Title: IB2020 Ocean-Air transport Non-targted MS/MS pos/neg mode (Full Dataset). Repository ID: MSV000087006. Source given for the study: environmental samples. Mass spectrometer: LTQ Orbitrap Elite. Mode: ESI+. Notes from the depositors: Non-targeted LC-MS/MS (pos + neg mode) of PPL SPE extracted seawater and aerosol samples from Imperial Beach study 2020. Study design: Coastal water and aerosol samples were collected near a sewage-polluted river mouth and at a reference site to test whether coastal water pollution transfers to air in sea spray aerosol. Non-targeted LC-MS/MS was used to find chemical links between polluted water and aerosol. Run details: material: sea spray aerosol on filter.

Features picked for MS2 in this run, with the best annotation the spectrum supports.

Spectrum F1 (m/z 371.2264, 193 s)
87.043  5 (C4H7O2+) | 89.059  100 (C4H9O2+)
107.070  9 (C4H11O3+) | 133.085  94 (C6H13O3+)
177.111  16 (C8H17O4+)
-> Composition C16H35O9+; not identified further. Estimated probability 0.99.

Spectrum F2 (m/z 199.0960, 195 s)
95.049  4 (C6H7O+) | 99.044  5 (C5H7O2+)
107.085  4 (C8H11+ loss of C2H4O4) | 111.043  5 (C6H7O2+ loss of C4H8O2)
111.080  5 (C7H11O+ loss of C3H4O3) | 121.064  4 (C8H9O+ loss of C2H6O3)
125.059  5 (C7H9O2+ loss of C3H6O2) | 125.095  8 (C8H13O+ loss of C2H2O3)
135.080  29 (C9H11O+ loss of CH2O2 + H2O) | 139.038  6 (C7H7O3+ loss of C3H8O)
139.075  14 (C8H11O2+ loss of C2H4O2) | 143.085  3
153.053  4 (C8H9O3+ loss of C2H6O) | 153.090  53 (C9H13O2+ loss of CH2O2)
163.075  13 (C10H11O2+ loss of 2 H2O) | 171.080  6
171.115  4 | 181.049  4
181.085  81 (C10H13O3+ loss of H2O) | 193.064  6
199.095  100 (precursor)
-> C10H15O4+; most likely C10H14O4 as [M+H]+. No structure assigned. Estimated probability 0.93.

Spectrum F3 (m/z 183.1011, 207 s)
95.049  17 (C6H7O+ loss of C4H8O2) | 95.085  18 (C7H11+ loss of C3H4O3)
97.065  9 (C6H9O+ loss of C4H6O2) | 99.044  68 (C5H7O2+ loss of C5H8O)
105.033  26 (C7H5O+ loss of C3H10O2) | 109.064  20 (C7H9O+ loss of C3H6O2)
109.101  16 (C8H13+ loss of C2H2O3) | 119.085  15 (C9H11+ loss of CH2O2 + H2O)
123.044  27 (C7H7O2+ loss of C3H8O) | 123.080  80 (C8H11O+ loss of C2H4O2)
125.059  14 (C7H9O2+ loss of C3H6O) | 127.075  18 (C7H11O2+ loss of C3H4O)
137.059  34 (C8H9O2+ loss of C2H6O) | 137.095  68 (C9H13O+ loss of CH2O2)
139.075  10 (C8H11O2+ loss of C2H4O) | 141.054  16 (C7H9O3+ loss of C3H6)
141.091  53 (C8H13O2+ loss of C2H2O) | 147.080  10 (C10H11O+ loss of 2 H2O)
151.038  9 | 155.070  12 (C8H11O3+ loss of C2H4)
155.086  12 | 155.106  36 (C9H15O2+ loss of CO)
155.974  11 | 165.054  17
165.090  100 (C10H13O2+ loss of H2O) | 165.147  10
169.049  48
-> Composition C10H15O3+; not identified further. Estimated probability 1.00.

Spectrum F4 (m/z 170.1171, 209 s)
67.054  2 (C5H7+) | 79.054  4 (C6H7+ loss of C3H9NO2)
81.069  2 (C6H9+ loss of C3H7NO2) | 83.085  9 (C6H11+ loss of C3H5NO2)
86.059  3 (C4H8NO+ loss of C5H8O) | 93.069  5 (C7H9+ loss of C2H7NO2)
97.101  28 (C7H13+ loss of C2H3NO2) | 100.075  2 (C5H10NO+ loss of C4H6O)
100.111  3 (C6H14N+ loss of C3H2O2) | 107.085  30 (C8H11+ loss of CH5NO2)
109.100  4 (C8H13+ loss of CH3NO2) | 110.067  3
111.079  2 (C7H11O+ loss of C2H5NO) | 124.083  3
124.111  15 (C8H14N+ loss of CH2O2) | 125.095  45 (C8H13O+ loss of CH3NO)
128.949  2 | 135.080  26 (C9H11O+ loss of H2O + NH3)
142.122  36 (C8H16NO+ loss of CO) | 143.105  2 (C8H15O2+ loss of HCN)
152.078  3 | 152.106  15 (C9H14NO+ loss of H2O)
153.090  20 (C9H13O2+ loss of NH3) | 170.117  100 (precursor)
-> Composition C9H16NO2+; not identified further. Estimated probability 1.00.

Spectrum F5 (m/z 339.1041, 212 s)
165.052  1 (C7H10NaO3+) | 179.068  1
181.047  1 (C7H10NaO4+) | 193.084  1 (C11H13O3+)
195.062  1 (C8H12NaO4+) | 197.041  3 (C7H10NaO5+)
207.062  3 (C9H12NaO4+) | 209.078  1 (C9H14NaO4+)
211.057  2 (C8H12NaO5+) | 221.078  3 (C10H14NaO4+)
223.057  1 (C9H12NaO5+) | 223.093  1 (C10H16NaO4+)
225.073  1 (C9H14NaO5+) | 235.093  5 (C11H16NaO4+)
237.073  1 (C10H14NaO5+) | 239.088  1 (C10H16NaO5+)
249.110  1 | 251.088  1 (C11H16NaO5+ loss of C3H4O3)
267.084  1 (C11H16NaO6+ loss of C3H4O2) | 277.106  2
277.137  1 | 279.083  11 (C12H16NaO6+ loss of C2H4O2)
293.099  4 (C13H18NaO6+ loss of CH2O2) | 295.114  3 (C13H20NaO6+ loss of CO2)
307.079  1 | 321.093  3 (C14H18NaO7+ loss of H2O)
321.130  4 | 339.103  100 (precursor)
-> C14H20NaO8+; most likely C14H20O8 as [M+Na]+. No structure assigned. Estimated probability 0.80.
